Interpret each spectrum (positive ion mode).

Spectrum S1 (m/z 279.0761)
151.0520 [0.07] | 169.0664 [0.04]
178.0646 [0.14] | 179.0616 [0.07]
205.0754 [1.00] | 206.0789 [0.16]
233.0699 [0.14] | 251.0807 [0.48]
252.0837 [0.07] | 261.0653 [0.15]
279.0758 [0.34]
C16H11N2O3+; most likely C16H10N2O3 as [M+H]+. No structure assigned. RT = 7.4 min.
Candidates for C16H10N2O3 [M+H]+, with the chance of each: 1-(furan-3-yl)-9H-pyrido[3,4-b]indole-3-carboxylic acid, O=C(O)c1cc2c([nH]c3ccccc32)c(-c2ccoc2)n1 0.16; Dehydroxymethylflazine, O=C(O)c1cc2c([nH]c3ccccc32)c(-c2ccco2)n1 0.15; something else 0.69
Peak formulas, by exact mass: 178.0646: C13H8N+ (C3H3NO3 lost); 205.0754: C14H9N2+ (C2H2O3 lost); 233.0699: C15H9N2O+ (CH2O2 lost); 251.0807: C15H11N2O2+ (CO lost); 261.0653: C16H9N2O2+ (H2O lost); 279.0758: C16H11N2O3+ (precursor)

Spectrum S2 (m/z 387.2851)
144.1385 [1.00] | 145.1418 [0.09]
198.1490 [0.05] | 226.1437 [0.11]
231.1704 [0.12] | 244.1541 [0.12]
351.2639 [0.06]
C20H39N2O5+; most likely C20H38N2O5 as [M+H]+. No structure assigned. Likely class: Carboxylic acids and derivatives. RT = 7.4 min.
Peak formulas, by exact mass: 144.1385: C8H18NO+; 198.1490: C11H20NO2+ (C9H19NO3 lost); 226.1437: C12H20NO3+ (C8H19NO2 lost); 231.1704: C11H23N2O3+ (C9H16O2 lost); 244.1541: C12H22NO4+ (C8H17NO lost); 351.2639: C20H35N2O3+ (2 H2O lost)

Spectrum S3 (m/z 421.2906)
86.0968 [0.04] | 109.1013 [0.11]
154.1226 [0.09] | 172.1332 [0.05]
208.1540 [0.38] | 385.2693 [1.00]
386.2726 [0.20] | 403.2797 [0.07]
C20H41N2O7+; most likely C20H40N2O7 as [M+H]+. No structure assigned. Likely class: Carboxylic acids and derivatives. RT = 7.4 min.
Peak formulas, by exact mass: 86.0968: C5H12N+; 109.1013: C8H13+; 154.1226: C9H16NO+; 172.1332: C9H18NO2+; 208.1540: C9H22NO4+; 385.2693: C20H37N2O5+ (2 H2O lost); 403.2797: C20H39N2O6+ (H2O lost)

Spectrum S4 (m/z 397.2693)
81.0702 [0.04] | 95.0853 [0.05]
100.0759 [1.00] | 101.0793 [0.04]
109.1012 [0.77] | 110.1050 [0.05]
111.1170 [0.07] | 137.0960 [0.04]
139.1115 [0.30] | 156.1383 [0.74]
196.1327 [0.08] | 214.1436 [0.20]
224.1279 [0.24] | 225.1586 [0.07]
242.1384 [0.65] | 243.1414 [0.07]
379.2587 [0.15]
Composition C21H37N2O5+; not identified further. RT = 7.4 min.
Peak formulas, by exact mass: 81.0702: C6H9+; 95.0853: C7H11+; 100.0759: C5H10NO+; 109.1012: C8H13+; 111.1170: C8H15+; 137.0960: C9H13O+; 139.1115: C9H15O+; 156.1383: C9H18NO+; 196.1327: C11H18NO2+; 214.1436: C11H20NO3+ (C10H17NO2 lost); 224.1279: C12H18NO3+ (C9H19NO2 lost); 225.1586: C12H21N2O2+ (C9H16O3 lost); 242.1384: C12H20NO4+ (C9H17NO lost); 379.2587: C21H35N2O4+ (H2O lost)

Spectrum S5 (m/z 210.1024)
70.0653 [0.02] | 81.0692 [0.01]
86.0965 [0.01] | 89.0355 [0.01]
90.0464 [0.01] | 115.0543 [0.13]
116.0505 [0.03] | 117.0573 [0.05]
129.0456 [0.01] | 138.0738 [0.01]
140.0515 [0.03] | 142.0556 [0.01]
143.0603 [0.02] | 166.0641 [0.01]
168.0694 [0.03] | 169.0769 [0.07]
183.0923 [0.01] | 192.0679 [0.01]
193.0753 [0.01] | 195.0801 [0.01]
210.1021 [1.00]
Composition C13H12N3+; not identified further. RT = 7.4 min.
Peak formulas, by exact mass: 90.0464: C7H6+•; 115.0543: C9H7+ (C4H5N3 lost); 117.0573: C8H7N+•; 129.0456: C8H5N2+ (C5H7N lost); 143.0603: C9H7N2+ (C4H5N lost); 166.0641: C12H8N+ (CH4N2 lost); 169.0769: C11H9N2+ (C2H3N lost); 183.0923: C12H11N2+ (HCN lost); 193.0753: C13H9N2+ (NH3 lost); 210.1021: C13H12N3+ (precursor)

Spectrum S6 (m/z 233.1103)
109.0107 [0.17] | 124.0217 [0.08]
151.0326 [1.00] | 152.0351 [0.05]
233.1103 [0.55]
Level 2: N-Cyclohexyl-1,3-benzothiazol-2-amine | C13H16N2S | [M+H]+ | c1ccc2sc(NC3CCCCC3)nc2c1. RT = 7.4 min.
Peak formulas, by exact mass: 109.0107: C6H5S+ (C7H12N2 lost); 124.0217: C6H6NS+ (C7H11N lost); 151.0326: C7H7N2S+ from *Nc1nc2ccccc2s1; 233.1103: C13H17N2S+ (precursor)

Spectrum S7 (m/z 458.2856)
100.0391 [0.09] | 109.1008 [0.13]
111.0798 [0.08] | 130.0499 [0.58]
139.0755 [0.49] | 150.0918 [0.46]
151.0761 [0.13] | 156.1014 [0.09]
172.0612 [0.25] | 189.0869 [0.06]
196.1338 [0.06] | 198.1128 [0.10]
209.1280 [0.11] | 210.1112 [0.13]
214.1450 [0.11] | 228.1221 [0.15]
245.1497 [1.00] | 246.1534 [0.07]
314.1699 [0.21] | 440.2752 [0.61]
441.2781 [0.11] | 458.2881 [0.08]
C22H40N3O7+; most likely C22H39N3O7 as [M+H]+. No structure assigned. RT = 7.4 min.
Peak formulas, by exact mass: 100.0391: C4H6NO2+; 109.1008: C8H13+; 111.0798: C7H11O+; 130.0499: C5H8NO3+; 139.0755: C8H11O2+; 150.0918: C9H12NO+; 151.0761: C9H11O2+; 156.1014: C8H14NO2+; 172.0612: C7H10NO4+; 189.0869: C7H13N2O4+; 196.1338: C11H18NO2+; 198.1128: C10H16NO3+; 209.1280: C11H17N2O2+; 210.1112: C11H16NO3+; 228.1221: C11H18NO4+; 245.1497: C11H21N2O4+; 314.1699: C14H24N3O5+ (C8H16O2 lost); 440.2752: C22H38N3O6+ (H2O lost); 458.2881: C22H40N3O7+ (precursor)

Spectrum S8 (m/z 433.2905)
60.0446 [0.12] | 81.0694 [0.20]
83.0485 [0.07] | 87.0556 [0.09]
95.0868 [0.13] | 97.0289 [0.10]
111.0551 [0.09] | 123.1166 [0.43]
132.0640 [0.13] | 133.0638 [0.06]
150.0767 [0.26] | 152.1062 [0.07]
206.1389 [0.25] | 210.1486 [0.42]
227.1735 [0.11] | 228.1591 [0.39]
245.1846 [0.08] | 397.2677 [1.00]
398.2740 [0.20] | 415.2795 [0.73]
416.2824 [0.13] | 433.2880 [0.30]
Composition C21H41N2O7+; not identified further. RT = 7.4 min.
Peak formulas, by exact mass: 60.0446: C2H6NO+; 81.0694: C6H9+; 83.0485: C5H7O+; 87.0556: C3H7N2O+; 97.0289: C5H5O2+; 111.0551: C5H7N2O+; 123.1166: C9H15+; 133.0638: C9H9O+; 150.0767: C5H12NO4+; 152.1062: C9H14NO+; 206.1389: C9H20NO4+; 210.1486: C12H20NO2+; 228.1591: C12H22NO3+; 245.1846: C12H25N2O3+ (C9H16O4 lost); 397.2677: C21H37N2O5+ (2 H2O lost); 415.2795: C21H39N2O6+ (H2O lost); 433.2880: C21H41N2O7+ (precursor)

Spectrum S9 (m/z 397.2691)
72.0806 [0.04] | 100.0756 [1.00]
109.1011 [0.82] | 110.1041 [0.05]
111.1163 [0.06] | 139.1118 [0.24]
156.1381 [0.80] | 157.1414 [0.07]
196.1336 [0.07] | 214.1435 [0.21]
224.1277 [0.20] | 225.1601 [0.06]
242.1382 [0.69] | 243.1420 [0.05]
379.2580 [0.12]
Composition C21H37N2O5+; not identified further. RT = 7.4 min.
Peak formulas, by exact mass: 72.0806: C4H10N+; 100.0756: C5H10NO+; 109.1011: C8H13+; 111.1163: C8H15+; 139.1118: C9H15O+; 156.1381: C9H18NO+; 196.1336: C11H18NO2+; 214.1435: C11H20NO3+ (C10H17NO2 lost); 224.1277: C12H18NO3+ (C9H19NO2 lost); 225.1601: C12H21N2O2+ (C9H16O3 lost); 242.1382: C12H20NO4+ (C9H17NO lost); 379.2580: C21H35N2O4+ (H2O lost)

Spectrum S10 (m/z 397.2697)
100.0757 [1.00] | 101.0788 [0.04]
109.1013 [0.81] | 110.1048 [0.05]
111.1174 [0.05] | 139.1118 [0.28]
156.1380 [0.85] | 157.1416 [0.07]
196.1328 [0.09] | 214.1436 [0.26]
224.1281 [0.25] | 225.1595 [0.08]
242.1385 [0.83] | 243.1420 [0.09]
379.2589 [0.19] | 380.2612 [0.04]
Composition C21H37N2O5+; not identified further. RT = 7.4 min.
Peak formulas, by exact mass: 100.0757: C5H10NO+; 109.1013: C8H13+; 111.1174: C8H15+; 139.1118: C9H15O+; 156.1380: C9H18NO+; 196.1328: C11H18NO2+; 214.1436: C11H20NO3+ (C10H17NO2 lost); 224.1281: C12H18NO3+ (C9H19NO2 lost); 225.1595: C12H21N2O2+ (C9H16O3 lost); 242.1385: C12H20NO4+ (C9H17NO lost); 379.2589: C21H35N2O4+ (H2O lost)

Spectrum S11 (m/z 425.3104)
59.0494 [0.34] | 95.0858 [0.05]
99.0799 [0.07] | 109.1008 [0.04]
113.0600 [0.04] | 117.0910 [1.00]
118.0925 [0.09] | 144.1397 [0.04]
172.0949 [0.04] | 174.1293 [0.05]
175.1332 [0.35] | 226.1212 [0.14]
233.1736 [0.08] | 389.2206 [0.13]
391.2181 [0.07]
[M+H]+ of C21H44O8. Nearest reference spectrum PPG (7), CC(O)COC(C)COC(C)COC(C)COC(C)COC(C)COC(C)CO; the fit is partial, so an isomer is as likely. RT = 7.4 min.
Peak formulas, by exact mass: 59.0494: C3H7O+; 99.0799: C6H11O+; 117.0910: C6H13O2+; 175.1332: C9H19O3+; 233.1736: C12H25O4+ (C9H20O4 lost)

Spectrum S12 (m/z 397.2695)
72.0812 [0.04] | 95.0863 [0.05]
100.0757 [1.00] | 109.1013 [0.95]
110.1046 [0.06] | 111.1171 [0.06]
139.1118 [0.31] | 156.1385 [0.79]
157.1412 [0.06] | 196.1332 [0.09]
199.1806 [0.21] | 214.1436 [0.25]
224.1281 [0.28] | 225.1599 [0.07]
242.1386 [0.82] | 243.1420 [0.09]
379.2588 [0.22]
Composition C21H37N2O5+; not identified further. RT = 7.5 min.
Peak formulas, by exact mass: 72.0812: C4H10N+; 95.0863: C7H11+; 100.0757: C5H10NO+; 109.1013: C8H13+; 111.1171: C8H15+; 139.1118: C9H15O+; 156.1385: C9H18NO+; 196.1332: C11H18NO2+; 199.1806: C11H23N2O+ (C10H14O4 lost); 214.1436: C11H20NO3+ (C10H17NO2 lost); 224.1281: C12H18NO3+ (C9H19NO2 lost); 225.1599: C12H21N2O2+ (C9H16O3 lost); 242.1386: C12H20NO4+ (C9H17NO lost); 379.2588: C21H35N2O4+ (H2O lost)

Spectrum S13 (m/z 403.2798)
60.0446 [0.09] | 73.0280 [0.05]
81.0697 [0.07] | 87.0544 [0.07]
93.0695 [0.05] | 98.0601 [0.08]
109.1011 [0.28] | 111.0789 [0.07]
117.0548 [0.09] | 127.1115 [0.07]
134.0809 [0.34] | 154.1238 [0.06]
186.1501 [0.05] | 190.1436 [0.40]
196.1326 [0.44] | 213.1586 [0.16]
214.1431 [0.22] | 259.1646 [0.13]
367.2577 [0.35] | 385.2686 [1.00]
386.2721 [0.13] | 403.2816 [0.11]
C20H39N2O6+; most likely C20H38N2O6 as [M+H]+. No structure assigned. RT = 7.5 min.
Peak formulas, by exact mass: 60.0446: C2H6NO+; 73.0280: C3H5O2+; 81.0697: C6H9+; 87.0544: C3H7N2O+; 93.0695: C7H9+; 98.0601: C5H8NO+; 109.1011: C8H13+; 117.0548: C5H9O3+; 127.1115: C8H15O+; 134.0809: C5H12NO3+; 190.1436: C9H20NO3+; 196.1326: C11H18NO2+; 213.1586: C11H21N2O2+ (C9H18O4 lost); 214.1431: C11H20NO3+ (C9H19NO3 lost); 259.1646: C12H23N2O4+ (C8H16O2 lost); 367.2577: C20H35N2O4+ (2 H2O lost); 385.2686: C20H37N2O5+ (H2O lost); 403.2816: C20H39N2O6+ (precursor)

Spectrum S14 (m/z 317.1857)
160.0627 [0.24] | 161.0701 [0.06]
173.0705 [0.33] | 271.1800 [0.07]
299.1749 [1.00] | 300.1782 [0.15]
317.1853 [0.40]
C18H25N2O3+; most likely C18H24N2O3 as [M+H]+. No structure assigned. RT = 7.5 min.
Candidates for C18H24N2O3 [M+H]+, with the chance of each: O=C(O)CCCCCCCCCc1nc2ccccc2c(=O)[nH]1 (in silico) 0.20; something else 0.80
Peak formulas, by exact mass: 160.0627: C9H8N2O+•; 161.0701: C9H9N2O+ (C9H16O2 lost); 173.0705: C10H9N2O+ (C8H16O2 lost); 271.1800: C17H23N2O+ (CH2O2 lost); 299.1749: C18H23N2O2+ (H2O lost); 317.1853: C18H25N2O3+ (precursor)

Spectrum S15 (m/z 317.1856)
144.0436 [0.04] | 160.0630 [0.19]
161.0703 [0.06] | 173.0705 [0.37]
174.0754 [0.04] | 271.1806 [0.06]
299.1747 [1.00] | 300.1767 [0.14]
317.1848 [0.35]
C18H25N2O3+; most likely C18H24N2O3 as [M+H]+. No structure assigned. RT = 7.5 min.
Candidates for C18H24N2O3 [M+H]+, with the chance of each: O=C(O)CCCCCCCCCc1nc2ccccc2c(=O)[nH]1 (in silico) 0.20; something else 0.80
Peak formulas, by exact mass: 144.0436: C9H6NO+ (C9H19NO2 lost); 160.0630: C9H8N2O+•; 161.0703: C9H9N2O+ (C9H16O2 lost); 173.0705: C10H9N2O+ (C8H16O2 lost); 271.1806: C17H23N2O+ (CH2O2 lost); 299.1747: C18H23N2O2+ (H2O lost); 317.1848: C18H25N2O3+ (precursor)

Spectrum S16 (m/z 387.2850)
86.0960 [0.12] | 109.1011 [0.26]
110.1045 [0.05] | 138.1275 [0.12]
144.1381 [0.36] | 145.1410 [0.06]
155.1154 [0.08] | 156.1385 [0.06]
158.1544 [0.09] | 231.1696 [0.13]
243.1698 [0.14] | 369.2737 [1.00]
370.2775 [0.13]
C20H39N2O5+; most likely C20H38N2O5 as [M+H]+. No structure assigned. RT = 7.5 min.
Peak formulas, by exact mass: 86.0960: C5H12N+; 109.1011: C8H13+; 138.1275: C9H16N+; 144.1381: C8H18NO+; 156.1385: C9H18NO+; 158.1544: C9H20NO+; 231.1696: C11H23N2O3+ (C9H16O2 lost); 243.1698: C12H23N2O3+ (C8H16O2 lost); 369.2737: C20H37N2O4+ (H2O lost)

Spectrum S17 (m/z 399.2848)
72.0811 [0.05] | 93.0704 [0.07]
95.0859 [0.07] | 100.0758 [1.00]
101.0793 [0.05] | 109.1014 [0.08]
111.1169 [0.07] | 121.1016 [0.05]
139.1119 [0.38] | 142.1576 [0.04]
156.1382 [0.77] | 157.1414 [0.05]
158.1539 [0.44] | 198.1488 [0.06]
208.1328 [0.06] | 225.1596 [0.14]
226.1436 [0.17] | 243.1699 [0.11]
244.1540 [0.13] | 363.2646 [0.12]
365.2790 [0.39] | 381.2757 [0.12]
Composition C21H39N2O5+; not identified further. RT = 7.5 min.
Peak formulas, by exact mass: 72.0811: C4H10N+; 93.0704: C7H9+; 95.0859: C7H11+; 100.0758: C5H10NO+; 109.1014: C8H13+; 111.1169: C8H15+; 121.1016: C9H13+; 139.1119: C9H15O+; 156.1382: C9H18NO+; 158.1539: C9H20NO+; 198.1488: C11H20NO2+; 208.1328: C12H18NO2+ (C9H21NO3 lost); 225.1596: C12H21N2O2+ (C9H18O3 lost); 226.1436: C12H20NO3+ (C9H19NO2 lost); 243.1699: C12H23N2O3+ (C9H16O2 lost); 244.1540: C12H22NO4+ (C9H17NO lost); 363.2646: C21H35N2O3+ (2 H2O lost); 381.2757: C21H37N2O4+ (H2O lost)

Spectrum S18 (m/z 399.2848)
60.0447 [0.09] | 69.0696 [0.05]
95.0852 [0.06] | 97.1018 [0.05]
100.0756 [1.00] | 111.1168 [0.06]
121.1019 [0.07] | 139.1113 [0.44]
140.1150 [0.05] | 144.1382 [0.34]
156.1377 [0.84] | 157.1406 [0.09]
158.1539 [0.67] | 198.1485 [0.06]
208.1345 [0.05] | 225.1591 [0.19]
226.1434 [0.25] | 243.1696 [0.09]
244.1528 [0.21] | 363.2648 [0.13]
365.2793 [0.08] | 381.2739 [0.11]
Composition C21H39N2O5+; not identified further. RT = 7.6 min.
Peak formulas, by exact mass: 60.0447: C2H6NO+; 69.0696: C5H9+; 95.0852: C7H11+; 97.1018: C7H13+; 100.0756: C5H10NO+; 111.1168: C8H15+; 121.1019: C9H13+; 139.1113: C9H15O+; 144.1382: C8H18NO+; 156.1377: C9H18NO+; 158.1539: C9H20NO+; 198.1485: C11H20NO2+; 225.1591: C12H21N2O2+ (C9H18O3 lost); 226.1434: C12H20NO3+ (C9H19NO2 lost); 243.1696: C12H23N2O3+ (C9H16O2 lost); 363.2648: C21H35N2O3+ (2 H2O lost); 381.2739: C21H37N2O4+ (H2O lost)

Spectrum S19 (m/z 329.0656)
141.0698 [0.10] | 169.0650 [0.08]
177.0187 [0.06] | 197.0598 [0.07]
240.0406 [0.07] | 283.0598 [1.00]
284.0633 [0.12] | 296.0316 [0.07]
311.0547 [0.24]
C17H13O7+; most likely C17H12O7 as [M+H]+. No structure assigned. RT = 7.6 min.
Peak formulas, by exact mass: 141.0698: C11H9+ (C6H4O7 lost); 169.0650: C12H9O+ (C5H4O6 lost); 177.0187: C9H5O4+ (C8H8O3 lost); 197.0598: C13H9O2+ (C4H4O5 lost); 283.0598: C16H11O5+ (CH2O2 lost); 311.0547: C17H11O6+ (H2O lost)

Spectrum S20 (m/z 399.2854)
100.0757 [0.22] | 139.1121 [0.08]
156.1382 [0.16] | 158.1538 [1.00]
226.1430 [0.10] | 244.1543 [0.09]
Composition C21H39N2O5+; not identified further. RT = 7.6 min.
Peak formulas, by exact mass: 100.0757: C5H10NO+; 139.1121: C9H15O+; 156.1382: C9H18NO+; 158.1538: C9H20NO+; 226.1430: C12H20NO3+ (C9H19NO2 lost); 244.1543: C12H22NO4+ (C9H17NO lost)

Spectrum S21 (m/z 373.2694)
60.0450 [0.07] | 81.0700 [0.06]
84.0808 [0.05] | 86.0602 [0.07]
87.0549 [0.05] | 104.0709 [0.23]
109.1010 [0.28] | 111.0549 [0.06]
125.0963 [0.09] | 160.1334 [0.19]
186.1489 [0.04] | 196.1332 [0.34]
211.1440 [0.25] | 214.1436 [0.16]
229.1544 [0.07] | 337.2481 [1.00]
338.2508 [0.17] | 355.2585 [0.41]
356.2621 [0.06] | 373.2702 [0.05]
C19H37N2O5+; most likely C19H36N2O5 as [M+H]+. No structure assigned. RT = 7.6 min.
Peak formulas, by exact mass: 60.0450: C2H6NO+; 81.0700: C6H9+; 84.0808: C5H10N+; 86.0602: C4H8NO+; 87.0549: C3H7N2O+; 104.0709: C4H10NO2+; 109.1010: C8H13+; 111.0549: C5H7N2O+; 125.0963: C8H13O+; 160.1334: C8H18NO2+; 186.1489: C10H20NO2+ (C9H17NO3 lost); 196.1332: C11H18NO2+ (C8H19NO3 lost); 211.1440: C11H19N2O2+ (C8H18O3 lost); 214.1436: C11H20NO3+ (C8H17NO2 lost); 229.1544: C11H21N2O3+ (C8H16O2 lost); 337.2481: C19H33N2O3+ (2 H2O lost); 355.2585: C19H35N2O4+ (H2O lost); 373.2702: C19H37N2O5+ (precursor)

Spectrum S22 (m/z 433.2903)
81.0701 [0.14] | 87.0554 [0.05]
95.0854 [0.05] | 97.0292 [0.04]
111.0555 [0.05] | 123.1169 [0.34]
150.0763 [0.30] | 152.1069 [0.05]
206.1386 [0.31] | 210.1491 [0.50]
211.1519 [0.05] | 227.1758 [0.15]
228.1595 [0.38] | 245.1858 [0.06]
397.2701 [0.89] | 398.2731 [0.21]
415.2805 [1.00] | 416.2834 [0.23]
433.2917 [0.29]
Composition C21H41N2O7+; not identified further. RT = 7.6 min.
Peak formulas, by exact mass: 81.0701: C6H9+; 87.0554: C3H7N2O+; 95.0854: C7H11+; 97.0292: C5H5O2+; 111.0555: C5H7N2O+; 123.1169: C9H15+; 150.0763: C5H12NO4+; 152.1069: C9H14NO+; 206.1386: C9H20NO4+; 210.1491: C12H20NO2+; 227.1758: C12H23N2O2+; 228.1595: C12H22NO3+; 245.1858: C12H25N2O3+ (C9H16O4 lost); 397.2701: C21H37N2O5+ (2 H2O lost); 415.2805: C21H39N2O6+ (H2O lost); 433.2917: C21H41N2O7+ (precursor)

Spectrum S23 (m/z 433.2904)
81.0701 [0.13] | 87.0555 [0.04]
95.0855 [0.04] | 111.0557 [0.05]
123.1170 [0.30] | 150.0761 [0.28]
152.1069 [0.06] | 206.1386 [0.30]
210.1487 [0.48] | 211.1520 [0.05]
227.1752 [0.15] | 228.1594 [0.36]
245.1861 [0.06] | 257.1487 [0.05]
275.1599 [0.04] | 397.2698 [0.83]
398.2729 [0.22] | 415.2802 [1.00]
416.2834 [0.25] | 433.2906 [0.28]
Composition C21H41N2O7+; not identified further. RT = 7.6 min.
Peak formulas, by exact mass: 81.0701: C6H9+; 87.0555: C3H7N2O+; 95.0855: C7H11+; 111.0557: C5H7N2O+; 123.1170: C9H15+; 150.0761: C5H12NO4+; 152.1069: C9H14NO+; 206.1386: C9H20NO4+; 210.1487: C12H20NO2+; 227.1752: C12H23N2O2+; 228.1594: C12H22NO3+; 245.1861: C12H25N2O3+ (C9H16O4 lost); 257.1487: C12H21N2O4+ (C9H20O3 lost); 275.1599: C12H23N2O5+ (C9H18O2 lost); 397.2698: C21H37N2O5+ (2 H2O lost); 415.2802: C21H39N2O6+ (H2O lost); 433.2906: C21H41N2O7+ (precursor)

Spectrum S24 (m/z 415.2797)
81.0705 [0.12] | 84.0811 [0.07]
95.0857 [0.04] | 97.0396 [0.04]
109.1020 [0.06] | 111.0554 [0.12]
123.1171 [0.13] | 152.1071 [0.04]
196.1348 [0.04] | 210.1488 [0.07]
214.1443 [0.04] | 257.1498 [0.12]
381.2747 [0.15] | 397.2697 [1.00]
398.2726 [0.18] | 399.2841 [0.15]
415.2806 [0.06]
Composition C21H39N2O6+; not identified further. RT = 7.6 min.
Peak formulas, by exact mass: 81.0705: C6H9+; 84.0811: C5H10N+; 95.0857: C7H11+; 97.0396: C4H5N2O+; 109.1020: C8H13+; 111.0554: C5H7N2O+; 123.1171: C9H15+; 152.1071: C9H14NO+; 210.1488: C12H20NO2+; 214.1443: C11H20NO3+; 257.1498: C12H21N2O4+ (C9H18O2 lost); 397.2697: C21H37N2O5+ (H2O lost); 415.2806: C21H39N2O6+ (precursor)

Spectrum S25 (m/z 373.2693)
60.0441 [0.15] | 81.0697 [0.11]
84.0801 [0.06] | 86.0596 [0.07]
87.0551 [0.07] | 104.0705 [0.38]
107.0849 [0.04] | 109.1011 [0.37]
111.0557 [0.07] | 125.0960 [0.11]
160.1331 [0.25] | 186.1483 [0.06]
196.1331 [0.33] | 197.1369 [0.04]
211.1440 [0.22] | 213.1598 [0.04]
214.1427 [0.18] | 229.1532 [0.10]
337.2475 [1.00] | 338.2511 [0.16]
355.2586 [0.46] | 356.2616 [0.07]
C19H37N2O5+; most likely C19H36N2O5 as [M+H]+. No structure assigned. Likely class: Carboxylic acids and derivatives. RT = 7.6 min.
Peak formulas, by exact mass: 60.0441: C2H6NO+; 81.0697: C6H9+; 84.0801: C5H10N+; 86.0596: C4H8NO+; 87.0551: C3H7N2O+; 104.0705: C4H10NO2+; 107.0849: C8H11+; 109.1011: C8H13+; 111.0557: C5H7N2O+; 125.0960: C8H13O+; 160.1331: C8H18NO2+; 186.1483: C10H20NO2+ (C9H17NO3 lost); 196.1331: C11H18NO2+ (C8H19NO3 lost); 211.1440: C11H19N2O2+ (C8H18O3 lost); 213.1598: C11H21N2O2+ (C8H16O3 lost); 214.1427: C11H20NO3+ (C8H17NO2 lost); 337.2475: C19H33N2O3+ (2 H2O lost); 355.2586: C19H35N2O4+ (H2O lost)

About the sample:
Sample origin: Streptomyces sp. BRA-346
Mass spectrometer: ESI-qQTOF Impact II
Medium: A1 medium
Dose: 50 uM
Treatment: sodium butyrate
Dataset: Streptomyces sp. BRA-346 ChemicalElicitation
